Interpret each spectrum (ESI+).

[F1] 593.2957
53.0394 8 C4H5+
55.0551 11 C4H7+
67.0550 31 C5H7+
69.0343 16 C4H5O+
79.0550 25 C6H7+
81.0342 25 C5H5O+
81.0705 32 C6H9+
85.0291 7 C4H5O2+
91.0548 20 C7H7+
93.0705 25 C7H9+
95.0861 22 C7H11+
97.0290 16 C5H5O2+
105.0705 16 C8H9+
107.0862 16 C8H11+
109.0287 11 C6H5O2+
109.1015 10 C8H13+
119.0858 11 C9H11+
121.1015 13 C9H13+
127.0392 7 C6H7O3+
131.0854 11 C10H11+
133.1014 11 C10H13+
135.1171 10 C10H15+
145.1010 10 C11H13+
147.1169 7 C11H15+
159.1167 10 C12H15+
167.0341 17
185.0446 100
247.2059 8
Annotation?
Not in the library, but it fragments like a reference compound (C=C1CCC2C(C)(COC3OC(COC(=O)CC(=O)O)C(O)C(O)C3O)CCCC2(C)C1CCC1=CCOC1=O) offset by +26.0157 = +C2H2. Likely C31H44O11, observed as [M+H]+. The formula is firmer than the structure. CE 27.5.

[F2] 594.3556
98.9848 3
125.0002 12 C2H6O4P+
134.0966 14 C9H12N+
144.0808 7 C10H10N+
145.0890 4
160.1123 84 C11H14N+
178.1230 6 C11H16NO+
258.0893 100 C11H17NO4P+
594.3519 3 C32H53NO7P+ precursor
Best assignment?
Formula C32H52NO7P ([M+H]+), rings plus double bonds: 8. No structure assigned. CE 27.5.

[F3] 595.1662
55.0550 3
57.0344 11 C3H5O+
69.0344 7 C4H5O+
71.0500 62 C4H7O+
73.0293 11 C3H5O2+
83.0499 12 C5H7O+
85.0291 65 C4H5O2+
99.0446 4
111.0446 8 C6H7O2+
117.0551 8 C5H9O3+
127.0395 3
129.0549 22 C6H9O3+
137.0235 6 C7H5O3+
147.0655 7 C6H11O4+
153.0548 3
163.0602 11 C6H11O5+
229.0505 2
239.0915 2
257.0448 4
287.0550 9 C15H11O6+
303.0502 100 C15H11O7+
315.0497 9 C16H11O7+
345.0606 18 C17H13O8+
369.0604 6 C19H13O8+
395.0776 5
413.0875 10 C21H17O9+
431.0977 5 C21H19O10+
449.1090 22 C21H21O11+
Annotation?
The ion is C27H31O15+. Class: Flavonoids. CE 27.5.

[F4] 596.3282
55.0552 51 C4H7+
57.0344 19 C3H5O+
67.0551 100 C5H7+
69.0706 12 C5H9+
79.0550 29 C6H7+
81.0343 12 C5H5O+
81.0706 36 C6H9+
83.0863 23 C6H11+
85.0291 26 C4H5O2+
91.0549 16 C7H7+
93.0705 18 C7H9+
95.0861 16 C7H11+
97.1018 38 C7H13+
103.0395 16 C4H7O3+
107.0860 19 C8H11+
109.1016 81 C8H13+
125.0964 50 C8H13O+
153.1275 13 C10H17O+
163.1118 20 C11H15O+
173.1176 42 C9H17O3+
181.1224 13 C11H17O2+
209.1171 16 C12H17O3+
227.1278 20 C12H19O4+
229.1437 85 C12H21O4+
257.1388 31 C13H21O5+
283.1541 23 C15H23O5+
301.1648 60 C15H25O6+
319.1749 14 C15H27O7+
Best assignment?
Ion C27H50NO13+, likely [M+NH4]+ of C27H46O13; structure open. CE 27.5.

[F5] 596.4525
55.0552 11 C4H7+
57.0345 6 C3H5O+
67.0551 54 C5H7+
69.0708 9 C5H9+
71.0500 17 C4H7O+
79.0550 29 C6H7+
81.0707 75 C6H9+
83.0864 5 C6H11+
85.0656 6 C5H9O+
91.0549 21 C7H7+
93.0705 34 C7H9+
95.0862 23 C7H11+
105.0704 13 C8H9+
107.0861 15 C8H11+
109.1017 9 C8H13+
119.0861 6 C9H11+
121.1015 14 C9H13+
123.1172 10 C9H15+
131.0861 6 C10H11+
133.1015 14 C10H13+
135.1170 7 C10H15+
149.1324 5 C11H17+
151.1121 6 C10H15O+
301.2011 20 C16H29O5+
335.2584 32 C21H35O3+
503.3737 100 C31H51O5+ loss of C3H11NO2
529.3897 6 C33H53O5+ loss of CH9NO2
561.4155 53 C34H57O6+ loss of H2O + NH3
Best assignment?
Ion C34H62NO7+, likely [M+NH4]+ of C34H58O7; structure open. CE 27.5.

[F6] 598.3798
53.0395 6 C4H5+
55.0187 8 C3H3O+
57.0708 20 C4H9+
67.0551 10 C5H7+
69.0343 19 C4H5O+
69.0706 6 C5H9+
70.0659 18
71.0501 9 C4H7O+
71.0864 17 C5H11+
73.0293 7 C3H5O2+
81.0342 26 C5H5O+
81.0706 12 C6H9+
83.0862 9 C6H11+
85.0290 9 C4H5O2+
85.1018 9 C6H13+
95.0861 16 C7H11+
97.0289 30 C5H5O2+
99.0446 53 C5H7O2+
109.0289 42 C6H5O2+
109.1017 6 C8H13+
116.0709 24
127.0393 100 C6H7O3+
145.0497 14 C6H9O4+
149.0598 5 C9H9O2+
239.2369 16 C16H31O+
383.2794 31
401.2899 62 C22H41O6+
598.3732 14
Identity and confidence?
The ion is C28H56NO12+. CE 27.5.

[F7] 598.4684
55.0551 14 C4H7+
57.0345 7 C3H5O+
67.0551 65 C5H7+
69.0708 17 C5H9+
71.0500 13 C4H7O+
79.0551 18 C6H7+
81.0706 85 C6H9+
83.0863 12 C6H11+
85.0655 5 C5H9O+
91.0549 17 C7H7+
93.0705 19 C7H9+
95.0862 34 C7H11+
97.0654 5 C6H9O+
105.0704 10 C8H9+
107.0861 14 C8H11+
109.1016 14 C8H13+
119.0861 5 C9H11+
121.1012 8 C9H13+
123.1172 11 C9H15+
133.1014 16 C10H13+
135.1174 5 C10H15+
149.1326 4 C11H17+
269.1757 5 C15H25O4+
301.2012 18 C16H29O5+
337.2739 39 C21H37O3+
505.3892 100 C31H53O5+ loss of C3H11NO2
531.4031 7
563.4306 58 C34H59O6+ loss of H2O + NH3
What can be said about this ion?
Ion C34H64NO7+, likely [M+NH4]+ of C34H60O7; structure open. CE 27.5.

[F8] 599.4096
55.0551 54 C4H7+
67.0550 51 C5H7+
81.0706 47 C6H9+
83.0862 61 C6H11+
91.0548 54 C7H7+
93.0705 80 C7H9+
95.0497 39 C6H7O+
95.0861 62 C7H11+
97.0654 60 C6H9O+
105.0704 92 C8H9+
107.0860 93 C8H11+
119.0859 79 C9H11+
121.1015 83 C9H13+
131.0858 40 C10H11+
133.1013 54 C10H13+
139.1119 38 C9H15O+
143.0856 54 C11H11+
145.1013 71 C11H13+
157.1014 77 C12H13+
159.1170 43 C12H15+
167.1068 62 C10H15O2+
169.1015 47 C13H13+
171.1170 46 C13H15+
181.1225 49 C11H17O2+
209.1330 54 C16H17+
233.1536 52 C15H21O2+
581.4004 39 C40H53O3+ loss of H2O
599.4099 100 C40H55O4+ precursor
Identity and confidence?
The ion is C40H55O4+. CE 27.5.

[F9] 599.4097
55.0552 63 C4H7+
67.0551 49 C5H7+
79.0550 42 C6H7+
81.0706 39 C6H9+
83.0863 75 C6H11+
91.0549 60 C7H7+
93.0705 80 C7H9+
95.0498 39 C6H7O+
95.0861 53 C7H11+
97.0654 65 C6H9O+
105.0704 100 C8H9+
107.0860 94 C8H11+
119.0859 82 C9H11+
121.1015 80 C9H13+
131.0859 45 C10H11+
133.1014 49 C10H13+
143.0857 43 C11H11+
145.1013 65 C11H13+
157.1015 74 C12H13+
159.1171 42 C12H15+
167.1069 78 C10H15O2+
169.1013 44 C13H13+
171.1171 40 C13H15+
181.1222 47 C11H17O2+
183.1170 40 C14H15+
209.1329 65 C16H17+
233.1537 61 C15H21O2+
599.4097 86 C40H55O4+ precursor
Annotation?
The ion is C40H55O4+. Class: Prenol lipids. CE 27.5.

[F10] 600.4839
55.0552 22 C4H7+
57.0708 11 C4H9+
67.0551 62 C5H7+
69.0707 32 C5H9+
71.0500 19 C4H7O+
79.0549 19 C6H7+
81.0706 83 C6H9+
83.0862 25 C6H11+
85.0654 8 C5H9O+
89.0603 5
91.0549 16 C7H7+
93.0705 20 C7H9+
95.0862 29 C7H11+
97.1018 13 C7H13+
105.0702 8 C8H9+
107.0860 15 C8H11+
109.1015 16 C8H13+
121.1015 14 C9H13+
123.1173 12 C9H15+
133.1015 11 C10H13+
135.1169 6 C10H15+
149.1326 5 C11H17+
151.1120 6 C10H15O+
301.2012 19 C16H29O5+
339.2896 41 C21H39O3+
507.4048 100 C31H55O5+ loss of C3H11NO2
533.4205 6 C33H57O5+ loss of CH9NO2
565.4460 60 C34H61O6+ loss of H2O + NH3
What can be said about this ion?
Ion C34H66NO7+, likely [M+NH4]+ of C34H62O7; structure open. Class: Glycerolipids. CE 27.5.

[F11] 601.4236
81.0707 15 C6H9+
91.0548 21 C7H7+
93.0705 25 C7H9+
95.0862 17 C7H11+
105.0704 32 C8H9+
107.0861 16 C8H11+
119.0859 35 C9H11+
121.1017 16 C9H13+
123.0808 12 C8H11O+
131.0858 16 C10H11+
133.1014 18 C10H13+
135.0806 12 C9H11O+
137.0962 13 C9H13O+
143.0857 12 C11H11+
145.1013 26 C11H13+
147.0805 19 C10H11O+
151.0753 10 C9H11O2+
157.1015 17 C12H13+
159.1171 16 C12H15+
165.0913 46 C10H13O2+
181.1224 11 C11H17O2+
203.1433 15 C14H19O+
221.1537 100 C14H21O2+
222.1576 10
441.2963 10
521.3596 11
583.4131 12
601.4244 39 C40H57O4+ precursor
Identity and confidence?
The ion is C40H57O4+. Class: Prenol lipids. CE 27.5.

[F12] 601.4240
67.0551 11 C5H7+
79.0550 11 C6H7+
81.0707 15 C6H9+
91.0550 16 C7H7+
93.0706 30 C7H9+
95.0862 14 C7H11+
105.0704 33 C8H9+
107.0862 15 C8H11+
119.0860 37 C9H11+
121.1015 17 C9H13+
123.0809 13 C8H11O+
131.0859 16 C10H11+
133.1014 15 C10H13+
137.0964 13 C9H13O+
143.0857 11 C11H11+
145.1015 28 C11H13+
147.0806 22 C10H11O+
151.0755 11 C9H11O2+
157.1015 18 C12H13+
159.1174 15 C12H15+
165.0914 47 C10H13O2+
171.1173 11 C13H15+
203.1435 16 C14H19O+
221.1538 100 C14H21O2+
441.2967 12
521.3586 14
583.4150 13 C40H55O3+ loss of H2O
601.4216 43 C40H57O4+ precursor
Identity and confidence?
The ion is C40H57O4+. CE 27.5.

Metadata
Species named by the depositors: Pleuropterus multiflorus
Mass spectrometer: Q Exactive
Data set: Reference metabolome of Pleuropterus multiflorus, several tissues, redundant spectra removed
